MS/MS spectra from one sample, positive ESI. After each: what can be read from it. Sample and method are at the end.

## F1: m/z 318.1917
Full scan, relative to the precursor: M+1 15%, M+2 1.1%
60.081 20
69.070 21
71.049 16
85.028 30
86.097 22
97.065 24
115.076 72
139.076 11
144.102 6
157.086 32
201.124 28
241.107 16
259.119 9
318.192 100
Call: CAR 8:1;O2, C15H27NO6, [M+H]+; acylcarnitine by its class-specific fragments. Elutes at 4.2 min. Collision energy 35.
Peak assignments: m/z 60.081 C3H10N+; m/z 69.070 C5H9+; m/z 71.049 C4H7O+; m/z 85.028 C4H5O2+; m/z 86.097 C5H12N+; m/z 97.065 C6H9O+; m/z 115.076 C6H11O2+; m/z 139.076 C8H11O2+; m/z 144.102 C7H14NO2+; m/z 157.086 C8H13O3+; m/z 241.107 C12H17O5+ (loss of C3H11NO); m/z 259.119 C12H19O6+ (loss of C3H9N); m/z 318.192 C15H28NO6+ (precursor)

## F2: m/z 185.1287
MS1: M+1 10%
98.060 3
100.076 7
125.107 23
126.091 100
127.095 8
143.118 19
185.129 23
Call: Ion formula C9H17N2O2+; adduct and structure open. Confidence 1.00. Elutes at 4.2 min. Collision energy 35.
Peak assignments: m/z 100.076 C5H10NO+ (loss of C4H7NO); m/z 125.107 C7H13N2+ (loss of C2H4O2); m/z 126.091 C7H12NO+ (loss of C2H5NO); m/z 143.118 C7H15N2O+ (loss of C2H2O); m/z 185.129 C9H17N2O2+ (precursor)

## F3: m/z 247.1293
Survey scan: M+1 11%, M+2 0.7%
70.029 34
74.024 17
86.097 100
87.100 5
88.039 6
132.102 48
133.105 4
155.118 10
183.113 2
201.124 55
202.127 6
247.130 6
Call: C10H19N2O5+; most likely C10H18N2O5 as [M+H]+. No structure assigned. Confidence 0.99. Elutes at 4.1 min. Collision energy 35.
Peak assignments: m/z 70.029 C3H4NO+; m/z 74.024 C2H4NO2+; m/z 86.097 C5H12N+; m/z 88.039 C3H6NO2+; m/z 132.102 C6H14NO2+; m/z 155.118 C8H15N2O+ (loss of C2H4O4); m/z 201.124 C9H17N2O3+ (loss of CH2O2); m/z 247.130 C10H19N2O5+ (precursor)
Chance of each structure for C10H18N2O5 [M+H]+: beta-Aspartylleucine, CC(C)CC(NC(=O)CC(N)C(=O)O)C(=O)O, p=43%; Asp-Ile, CCC(C)C(NC(=O)C(N)CC(=O)O)C(=O)O, p=3%; not listed, p=54%

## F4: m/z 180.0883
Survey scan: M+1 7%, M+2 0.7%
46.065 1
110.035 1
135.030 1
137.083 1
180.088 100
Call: Ion formula C7H10N5O+; adduct and structure open. May be an in-source fragment. Confidence 1.00. Elutes at 4.1 min. Collision energy 35.
Peak assignments: m/z 110.035 C4H4N3O+ (loss of C3H6N2); m/z 135.030 C5H3N4O+ (loss of C2H7N); m/z 137.083 C6H9N4+ (loss of HNCO); m/z 180.088 C7H10N5O+ (precursor)

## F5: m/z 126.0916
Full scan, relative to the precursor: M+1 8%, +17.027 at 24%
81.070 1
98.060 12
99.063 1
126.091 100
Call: Ion formula C7H12NO+; adduct and structure open. May be an in-source fragment. Confidence 1.00. Elutes at 4.2 min. Collision energy 35.
Peak assignments: m/z 81.070 C6H9+ (loss of CH3NO); m/z 98.060 C5H8NO+ (loss of C2H4); m/z 126.091 C7H12NO+ (precursor)

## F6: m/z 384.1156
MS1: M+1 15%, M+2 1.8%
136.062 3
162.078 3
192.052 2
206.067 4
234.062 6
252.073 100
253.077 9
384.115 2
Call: [M+H]+, C14H17N5O8, O=C(O)CC(Nc1ncnc2c1ncn2C1OC(CO)C(O)C1O)C(=O)O, S-N6-succinyladenosine [level 2]. Class: Purine nucleosides. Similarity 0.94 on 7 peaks. Elutes at 4.1 min. Collision energy 35.
Peak assignments: m/z 136.062 C5H6N5+ protonated adenine; m/z 162.078 C7H8N5+; m/z 192.052 C7H6N5O2+; m/z 206.067 C8H8N5O2+; m/z 234.062 C9H8N5O3+; m/z 252.073 C9H10N5O4+ (piece *n1cnc2c(NC(CC(=O)O)C(=O)O)ncnc21); m/z 384.115 C14H18N5O8+ (precursor)

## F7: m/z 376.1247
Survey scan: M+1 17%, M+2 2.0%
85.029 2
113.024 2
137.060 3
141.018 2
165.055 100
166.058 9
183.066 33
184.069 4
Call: C15H22NO10+; most likely C15H18O10 as [M+NH4]+. No structure assigned. Class: Organooxygen compounds. Confidence 1.00. Elutes at 4.1 min. Collision energy 35.
Peak assignments: m/z 165.055 C9H9O3+; m/z 183.066 C9H11O4+
Chance of each structure for C15H18O10 [M+NH4]+: O=C(O)CCc1cc(O)cc(OC2OC(C(=O)O)C(O)C(O)C2O)c1, p=8%; O=C(CCc1cc(O)cc(O)c1)OC1OC(C(=O)O)C(O)C(O)C1O (in silico), p=3%; not listed, p=89%

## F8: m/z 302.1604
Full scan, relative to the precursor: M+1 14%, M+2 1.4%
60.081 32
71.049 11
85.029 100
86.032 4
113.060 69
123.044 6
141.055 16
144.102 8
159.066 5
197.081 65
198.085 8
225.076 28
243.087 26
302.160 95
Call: Level 3: CAR 7:2;O2 | C14H23NO6 | [M+H]+. Elutes at 4.2 min. Collision energy 35.
Peak assignments: m/z 60.081 C3H10N+; m/z 71.049 C4H7O+; m/z 85.029 C4H5O2+; m/z 113.060 C6H9O2+; m/z 123.044 C7H7O2+; m/z 141.055 C7H9O3+; m/z 144.102 C7H14NO2+; m/z 159.066 C7H11O4+; m/z 197.081 C10H13O4+; m/z 225.076 C11H13O5+ (loss of C3H11NO); m/z 243.087 C11H15O6+ (loss of C3H9N); m/z 302.160 C14H24NO6+ (precursor)

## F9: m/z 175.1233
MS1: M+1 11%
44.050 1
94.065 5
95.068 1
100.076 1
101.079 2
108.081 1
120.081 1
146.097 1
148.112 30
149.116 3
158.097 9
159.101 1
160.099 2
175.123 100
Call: Ion formula C11H15N2+; adduct and structure open. May be an in-source fragment. Confidence 0.97. Elutes at 4.3 min. Collision energy 35.
Peak assignments: m/z 94.065 C6H8N+ (loss of C5H7N); m/z 148.112 C10H14N+ (loss of HCN); m/z 158.097 C11H12N+ (loss of NH3); m/z 175.123 C11H15N2+ (precursor)

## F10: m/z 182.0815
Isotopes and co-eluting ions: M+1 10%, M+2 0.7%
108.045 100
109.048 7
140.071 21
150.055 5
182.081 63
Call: Ion formula C9H12NO3+; adduct and structure open. Confidence 1.00. Elutes at 4.0 min. Collision energy 35.
Peak assignments: m/z 108.045 C6H6NO+ (loss of C3H6O2); m/z 140.071 C7H10NO2+ (loss of C2H2O); m/z 150.055 C8H8NO2+ (loss of CH4O); m/z 182.081 C9H12NO3+ (precursor)

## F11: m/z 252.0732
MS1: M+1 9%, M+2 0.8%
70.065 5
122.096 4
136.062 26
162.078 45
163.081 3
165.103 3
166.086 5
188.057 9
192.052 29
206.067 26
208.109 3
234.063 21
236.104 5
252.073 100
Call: Ion formula C9H10N5O4+; adduct and structure open. Class: Carboxylic acids and derivatives. Confidence 1.00. Elutes at 4.2 min. Collision energy 35.
Peak assignments: m/z 136.062 C5H6N5+; m/z 162.078 C7H8N5+ (loss of C2H2O4); m/z 188.057 C8H6N5O+ (loss of CH2O2 + H2O); m/z 192.052 C7H6N5O2+ (loss of C2H4O2); m/z 206.067 C8H8N5O2+ (loss of CH2O2); m/z 234.063 C9H8N5O3+ (loss of H2O); m/z 252.073 C9H10N5O4+ (precursor)

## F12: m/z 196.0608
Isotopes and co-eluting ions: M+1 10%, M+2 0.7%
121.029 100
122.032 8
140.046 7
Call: Ion formula C9H10NO4+; adduct and structure open. Confidence 1.00. Elutes at 4.3 min. Collision energy 35.
Peak assignments: m/z 121.029 C7H5O2+ (loss of C2H5NO2)

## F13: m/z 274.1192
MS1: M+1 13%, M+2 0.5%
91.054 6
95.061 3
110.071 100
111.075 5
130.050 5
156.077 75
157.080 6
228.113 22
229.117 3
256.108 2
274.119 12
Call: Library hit: O=C(Cc1ccccc1)NC(Cc1cnc[nH]1)C(=O)O; C14H15N3O3; [M+H]+. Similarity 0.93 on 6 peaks. Elutes at 4.2 min. Collision energy 35.
Peak assignments: m/z 91.054 C7H7+ benzyl/tropylium; m/z 95.061 C5H7N2+; m/z 110.071 C5H8N3+ histidine immonium; m/z 156.077 C6H10N3O2+ (piece *NC(Cc1cnc[nH]1)C(=O)O); m/z 228.113 C13H14N3O+ (loss of CH2O2); m/z 256.108 C14H14N3O2+ (loss of H2O); m/z 274.119 C14H16N3O3+ (precursor)

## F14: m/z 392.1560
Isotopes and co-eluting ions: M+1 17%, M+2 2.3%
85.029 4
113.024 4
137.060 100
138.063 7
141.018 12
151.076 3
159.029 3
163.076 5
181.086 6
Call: C16H26NO10+; most likely C16H22O10 as [M+NH4]+. No structure assigned. Class: Organooxygen compounds. Confidence 0.99. Elutes at 4.0 min. Collision energy 35.
Peak assignments: m/z 137.060 C8H9O2+; m/z 141.018 C6H5O4+; m/z 163.076 C10H11O2+; m/z 181.086 C10H13O3+

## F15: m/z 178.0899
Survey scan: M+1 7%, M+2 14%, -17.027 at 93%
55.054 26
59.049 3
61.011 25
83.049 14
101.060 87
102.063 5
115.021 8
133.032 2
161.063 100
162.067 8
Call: Ion formula C7H16NO2S+; adduct and structure open. Confidence 1.00. Elutes at 4.2 min. Collision energy 35.
Peak assignments: m/z 55.054 C4H7+; m/z 61.011 C2H5S+; m/z 83.049 C5H7O+ (loss of C2H9NOS); m/z 101.060 C5H9O2+ (loss of C2H7NS); m/z 115.021 C5H7OS+ (loss of C2H9NO); m/z 161.063 C7H13O2S+ (loss of NH3)

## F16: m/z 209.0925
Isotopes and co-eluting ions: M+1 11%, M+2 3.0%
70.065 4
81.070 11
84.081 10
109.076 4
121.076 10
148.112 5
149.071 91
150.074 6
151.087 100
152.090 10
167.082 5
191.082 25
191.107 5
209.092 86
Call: C10H13N2O3+; most likely C10H12N2O3 as [M+H]+. No structure assigned. Confidence 0.99. Elutes at 4.2 min. Collision energy 35.
Peak assignments: m/z 70.065 C4H8N+; m/z 81.070 C6H9+; m/z 84.081 C5H10N+; m/z 109.076 C6H9N2+; m/z 121.076 C7H9N2+ (loss of C3H4O3); m/z 149.071 C8H9N2O+ (loss of C2H4O2); m/z 151.087 C8H11N2O+ (loss of C2H2O2); m/z 167.082 C8H11N2O2+ (loss of C2H2O); m/z 191.082 C10H11N2O2+ (loss of H2O); m/z 209.092 C10H13N2O3+ (precursor)

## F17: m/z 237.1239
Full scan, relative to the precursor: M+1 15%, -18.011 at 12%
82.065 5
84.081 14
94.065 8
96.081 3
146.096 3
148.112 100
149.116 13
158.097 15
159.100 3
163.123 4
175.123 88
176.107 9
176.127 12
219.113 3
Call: Ion formula C12H17N2O3+; adduct and structure open. Confidence 1.00. Elutes at 4.3 min. Collision energy 35.
Peak assignments: m/z 82.065 C5H8N+; m/z 84.081 C5H10N+; m/z 94.065 C6H8N+; m/z 148.112 C10H14N+ (loss of C2H3NO3); m/z 158.097 C11H12N+ (loss of CH5NO3); m/z 163.123 C10H15N2+ (loss of C2H2O3); m/z 175.123 C11H15N2+ (loss of CH2O3); m/z 176.107 C11H14NO+ (loss of CH3NO2)
Chance of each structure for C12H18N2O4 [M+H-H2O]+: pyrraline, NC(CCCCn1c(C=O)ccc1CO)C(=O)O, p=25%; not listed, p=75%

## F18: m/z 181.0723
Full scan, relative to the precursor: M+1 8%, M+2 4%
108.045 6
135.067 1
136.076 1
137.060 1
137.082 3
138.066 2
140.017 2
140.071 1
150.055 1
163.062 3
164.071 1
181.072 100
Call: C7H9N4O2+; most likely C7H8N4O2 as [M+H]+. No structure assigned. Confidence 1.00. Elutes at 4.0 min. Collision energy 35.
Peak assignments: m/z 108.045 C6H6NO+ (loss of CH3N3O); m/z 135.067 C6H7N4+ (loss of CH2O2); m/z 137.060 C6H7N3O+•; m/z 137.082 C6H9N4+ (loss of CO2); m/z 138.066 C6H8N3O+ (loss of HNCO); m/z 163.062 C7H7N4O+ (loss of H2O); m/z 181.072 C7H9N4O2+ (precursor)
Chance of each structure for C7H8N4O2 [M+H]+: Theobromine, Cn1cnc2c1c(=O)[nH]c(=O)n2C, p=48%; 3,9-dimethylpurine-2,6-dione, Cn1cnc2c(=O)[nH]c(=O)n(C)c21, p=3%; not listed, p=49%

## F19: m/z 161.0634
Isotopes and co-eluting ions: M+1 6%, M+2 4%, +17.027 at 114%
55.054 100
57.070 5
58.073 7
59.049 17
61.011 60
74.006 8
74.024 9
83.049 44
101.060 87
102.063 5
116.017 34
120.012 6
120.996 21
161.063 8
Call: Ion formula C7H13O2S+; adduct and structure open. This ion alone may not settle the call. Confidence 0.98. Elutes at 4.2 min. Collision energy 35.
Peak assignments: m/z 55.054 C4H7+; m/z 57.070 C4H9+; m/z 59.049 C3H7O+; m/z 61.011 C2H5S+; m/z 83.049 C5H7O+ (loss of C2H6OS); m/z 101.060 C5H9O2+ (loss of C2H4S); m/z 161.063 C7H13O2S+ (precursor)

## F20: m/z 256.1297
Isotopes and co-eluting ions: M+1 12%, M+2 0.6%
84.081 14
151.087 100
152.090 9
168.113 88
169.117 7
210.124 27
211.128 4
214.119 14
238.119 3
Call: C11H18N3O4+; most likely C11H17N3O4 as [M+H]+. No structure assigned. Class: Carboxylic acids and derivatives. Confidence 0.99. Elutes at 4.4 min. Collision energy 35.
Peak assignments: m/z 84.081 C5H10N+; m/z 151.087 C8H11N2O+; m/z 168.113 C8H14N3O+ (loss of C3H4O3); m/z 210.124 C10H16N3O2+ (loss of CH2O2); m/z 214.119 C9H16N3O3+ (loss of C2H2O)
Chance of each structure for C11H17N3O4 [M+H]+: CC(=O)NC(CCCCNC(=O)CC#N)C(=O)O (in silico), p=20%; [C-]#[N+]CC(=O)NCCCCC(NC(C)=O)C(=O)O (in silico), p=3%; not listed, p=77%

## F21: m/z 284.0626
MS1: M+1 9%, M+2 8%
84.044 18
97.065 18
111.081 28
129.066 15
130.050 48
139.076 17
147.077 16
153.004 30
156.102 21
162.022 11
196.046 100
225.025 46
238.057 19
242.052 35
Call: C9H18NO5S2+; most likely C9H17NO5S2 as [M+H]+. No structure assigned. Class: Carboxylic acids and derivatives. Confidence 0.99. Elutes at 4.5 min. Collision energy 35.
Peak assignments: m/z 84.044 C4H6NO+; m/z 97.065 C6H9O+; m/z 111.081 C7H11O+; m/z 130.050 C5H8NO3+; m/z 139.076 C8H11O2+; m/z 153.004 C4H9O2S2+; m/z 156.102 C8H14NO2+; m/z 162.022 C5H8NO3S+; m/z 196.046 C6H14NO2S2+ (loss of C3H4O3); m/z 225.025 C7H13O4S2+ (loss of C2H5NO); m/z 238.057 C8H16NO3S2+ (loss of CH2O2); m/z 242.052 C7H16NO4S2+ (loss of C2H2O)
Chance of each structure for C9H17NO5S2 [M+H]+: CC(=O)NC(CSCCCS(C)(=O)=O)C(=O)O (in silico), p=13%; 2-acetamido-3-(2-ethylsulfonylethylsulfanyl)propanoic acid, CCS(=O)(=O)CCSCC(NC(C)=O)C(=O)O, p=6%; not listed, p=81%

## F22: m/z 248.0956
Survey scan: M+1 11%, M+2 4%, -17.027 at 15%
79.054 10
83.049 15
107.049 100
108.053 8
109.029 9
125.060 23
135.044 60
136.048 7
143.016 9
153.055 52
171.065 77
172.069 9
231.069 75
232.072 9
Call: Ion formula C10H18NO4S+; adduct and structure open. Confidence 0.99. Elutes at 4.4 min. Collision energy 35.
Peak assignments: m/z 79.054 C6H7+; m/z 83.049 C5H7O+; m/z 107.049 C7H7O+; m/z 109.029 C6H5O2+; m/z 125.060 C7H9O2+; m/z 135.044 C8H7O2+; m/z 143.016 C6H7O2S+; m/z 153.055 C8H9O3+ (loss of C2H9NOS); m/z 171.065 C8H11O4+ (loss of C2H7NS); m/z 231.069 C10H15O4S+ (loss of NH3)

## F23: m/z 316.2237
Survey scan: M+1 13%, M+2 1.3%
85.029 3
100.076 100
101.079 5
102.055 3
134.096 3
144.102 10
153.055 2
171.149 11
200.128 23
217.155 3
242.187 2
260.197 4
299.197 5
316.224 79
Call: C15H30N3O4+; most likely C15H29N3O4 as [M+H]+. No structure assigned. Confidence 0.93. Elutes at 4.1 min. Collision energy 35.
Peak assignments: m/z 100.076 C5H10NO+; m/z 144.102 C7H14NO2+; m/z 171.149 C9H19N2O+; m/z 200.128 C10H18NO3+; m/z 260.197 C12H26N3O3+ (loss of C3H4O); m/z 299.197 C15H27N2O4+ (loss of NH3); m/z 316.224 C15H30N3O4+ (precursor)

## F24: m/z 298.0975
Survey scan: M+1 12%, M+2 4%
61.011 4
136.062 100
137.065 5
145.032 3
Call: Level 2: 5'-methylthioadenosine | C11H15N5O3S | [M+H]+ | CSCC1OC(n2cnc3c(N)ncnc32)C(O)C1O. (Nucleosides, nucleotides, and analogues > 5-deoxyribonucleosides). Elutes at 4.4 min. Collision energy 35.
Peak assignments: m/z 61.011 C2H5S+; m/z 136.062 C5H6N5+ protonated adenine; m/z 145.032 C6H9O2S+

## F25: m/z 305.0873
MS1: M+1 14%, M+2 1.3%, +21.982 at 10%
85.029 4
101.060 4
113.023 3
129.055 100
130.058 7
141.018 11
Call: C12H17O9+; most likely C12H16O9 as [M+H]+. No structure assigned. Class: Organooxygen compounds. Confidence 0.96. Elutes at 4.1 min. Collision energy 35.
Peak assignments: m/z 85.029 C4H5O2+; m/z 129.055 C6H9O3+; m/z 141.018 C6H5O4+
Chance of each structure for C12H16O9 [M+H]+: CC1=C(OC2OC(C(=O)O)C(O)C(O)C2O)C(=O)C(C)O1 (in silico), p=16%; not listed, p=84%

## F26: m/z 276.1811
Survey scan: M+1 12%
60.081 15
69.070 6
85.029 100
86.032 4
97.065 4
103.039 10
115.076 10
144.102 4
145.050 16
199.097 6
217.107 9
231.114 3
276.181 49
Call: Fragments are those of a acylcarnitine. Mass fits CAR 6:0;O, C13H25NO5, as [M+H]+. Only the carbons, unsaturation and extra oxygens of the chain are known. Elutes at 4.4 min. Collision energy 35.
Peak assignments: m/z 60.081 C3H10N+; m/z 69.070 C5H9+; m/z 85.029 C4H5O2+; m/z 97.065 C6H9O+; m/z 103.039 C4H7O3+; m/z 115.076 C6H11O2+; m/z 145.050 C6H9O4+; m/z 199.097 C10H15O4+ (loss of C3H11NO); m/z 217.107 C10H17O5+ (loss of C3H9N); m/z 276.181 C13H26NO5+ (precursor)

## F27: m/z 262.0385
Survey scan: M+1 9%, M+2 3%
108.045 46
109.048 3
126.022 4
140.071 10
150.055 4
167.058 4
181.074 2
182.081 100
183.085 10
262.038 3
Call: C9H12NO6S+; most likely C9H11NO6S as [M+H]+. No structure assigned. Class: Organic sulfuric acids and derivatives. Confidence 1.00. Elutes at 4.2 min. Collision energy 35.
Peak assignments: m/z 108.045 C6H6NO+; m/z 126.022 C2H8NO3S+; m/z 140.071 C7H10NO2+; m/z 182.081 C9H12NO3+ (loss of SO3); m/z 262.038 C9H12NO6S+ (precursor)
Chance of each structure for C9H11NO6S [M+H]+: (4-acetamido-2-methoxyphenyl) hydrogen sulfate, COc1cc(NC(C)=O)ccc1OS(=O)(=O)O, p=44%; COc1ccc(NC(C)=O)cc1OS(=O)(=O)O (in silico), p=8%; not listed, p=48%

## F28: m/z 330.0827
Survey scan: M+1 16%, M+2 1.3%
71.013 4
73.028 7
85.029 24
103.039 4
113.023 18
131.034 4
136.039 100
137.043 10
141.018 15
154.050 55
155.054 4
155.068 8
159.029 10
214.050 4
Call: C13H16NO9+; most likely C13H15NO9 as [M+H]+. No structure assigned. Class: Organooxygen compounds. Confidence 0.96. Elutes at 4.4 min. Collision energy 35.
Peak assignments: m/z 71.013 C3H3O2+; m/z 73.028 C3H5O2+; m/z 85.029 C4H5O2+; m/z 113.023 C5H5O3+; m/z 131.034 C5H7O4+; m/z 136.039 C7H6NO2+; m/z 141.018 C6H5O4+; m/z 154.050 C7H8NO3+; m/z 159.029 C6H7O5+; m/z 214.050 C12H8NO3+

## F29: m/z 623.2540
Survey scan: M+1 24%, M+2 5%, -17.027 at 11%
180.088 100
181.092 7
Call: Ion formula C24H35N10O10+; adduct and structure open. Class: Purine nucleosides. Confidence 0.98. Elutes at 4.1 min. Collision energy 35.
Peak assignments: m/z 180.088 C7H10N5O+
Chance of each structure for C12H17N5O5 [2M+H]+: N2,N2-Dimethylguanosine, CN(C)c1nc2c(ncn2C2OC(CO)C(O)C2O)c(=O)[nH]1, p=30%; not listed, p=70%

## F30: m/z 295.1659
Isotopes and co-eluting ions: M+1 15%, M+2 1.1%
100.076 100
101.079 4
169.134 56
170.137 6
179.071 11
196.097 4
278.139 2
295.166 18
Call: C15H23N2O4+; most likely C15H22N2O4 as [M+H]+. No structure assigned. Confidence 0.90. Elutes at 4.4 min. Collision energy 35.
Peak assignments: m/z 100.076 C5H10NO+; m/z 169.134 C9H17N2O+; m/z 179.071 C10H11O3+; m/z 295.166 C15H23N2O4+ (precursor)

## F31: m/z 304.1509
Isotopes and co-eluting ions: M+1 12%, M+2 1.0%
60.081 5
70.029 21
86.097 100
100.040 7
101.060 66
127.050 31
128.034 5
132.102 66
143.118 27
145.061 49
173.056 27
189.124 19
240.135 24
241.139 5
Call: C12H22N3O6+; most likely C12H21N3O6 as [M+H]+. No structure assigned. Class: Polypeptides. Confidence 0.96. Elutes at 4.4 min. Collision energy 35.
Peak assignments: m/z 60.081 C3H10N+; m/z 70.029 C3H4NO+; m/z 86.097 C5H12N+; m/z 100.040 C4H6NO2+; m/z 101.060 C5H9O2+; m/z 127.050 C5H7N2O2+; m/z 128.034 C5H6NO3+; m/z 132.102 C6H14NO2+; m/z 143.118 C7H15N2O+; m/z 145.061 C5H9N2O3+; m/z 173.056 C6H9N2O4+; m/z 189.124 C8H17N2O3+; m/z 240.135 C11H18N3O3+ (loss of CH2O2 + H2O)
Chance of each structure for C12H21N3O6 [M+H]+: Asp-Gly-Leu, CC(C)CC(NC(=O)CNC(=O)C(N)CC(=O)O)C(=O)O, p=16%; Asp-Gly-Ile, CCC(C)C(NC(=O)CNC(=O)C(N)CC(=O)O)C(=O)O, p=9%; not listed, p=75%

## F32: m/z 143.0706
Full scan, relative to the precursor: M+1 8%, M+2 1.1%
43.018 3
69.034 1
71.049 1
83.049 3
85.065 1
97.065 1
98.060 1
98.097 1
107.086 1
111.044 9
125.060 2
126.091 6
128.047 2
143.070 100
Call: C7H11O3+; most likely C7H10O3 as [M+H]+. No structure assigned. Confidence 0.97. Elutes at 4.3 min. Collision energy 35.
Peak assignments: m/z 43.018 C2H3O+; m/z 69.034 C4H5O+ (loss of C3H6O2); m/z 71.049 C4H7O+ (loss of C3H4O2); m/z 83.049 C5H7O+ (loss of C2H4O2); m/z 85.065 C5H9O+ (loss of C2H2O2); m/z 97.065 C6H9O+ (loss of CH2O2); m/z 111.044 C6H7O2+ (loss of CH4O); m/z 125.060 C7H9O2+ (loss of H2O); m/z 143.070 C7H11O3+ (precursor)
Chance of each structure for C7H10O3 [M+H]+: 4-methoxy-5,5-dimethylfuran-2-one, COC1=CC(=O)OC1(C)C, p=5%; 2,3-dimethoxycyclopent-2-en-1-one, COC1=C(OC)C(=O)CC1, p=3%; COC1=CC(=O)OCC1C (in silico), p=3%; not listed, p=89%

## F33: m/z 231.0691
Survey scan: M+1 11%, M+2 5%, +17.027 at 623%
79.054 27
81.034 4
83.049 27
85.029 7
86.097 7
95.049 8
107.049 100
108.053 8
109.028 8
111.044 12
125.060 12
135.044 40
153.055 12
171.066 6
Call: Tentative composition C10H15O4S+. Confidence 0.86. Elutes at 4.4 min. Collision energy 35.
Peak assignments: m/z 79.054 C6H7+; m/z 83.049 C5H7O+; m/z 85.029 C4H5O2+; m/z 95.049 C6H7O+; m/z 107.049 C7H7O+; m/z 109.028 C6H5O2+; m/z 111.044 C6H7O2+; m/z 125.060 C7H9O2+; m/z 135.044 C8H7O2+ (loss of C2H8O2S); m/z 153.055 C8H9O3+ (loss of C2H6OS); m/z 171.066 C8H11O4+ (loss of C2H4S)

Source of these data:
Acquired on: Thermo Orbitrap Exploris 480
Study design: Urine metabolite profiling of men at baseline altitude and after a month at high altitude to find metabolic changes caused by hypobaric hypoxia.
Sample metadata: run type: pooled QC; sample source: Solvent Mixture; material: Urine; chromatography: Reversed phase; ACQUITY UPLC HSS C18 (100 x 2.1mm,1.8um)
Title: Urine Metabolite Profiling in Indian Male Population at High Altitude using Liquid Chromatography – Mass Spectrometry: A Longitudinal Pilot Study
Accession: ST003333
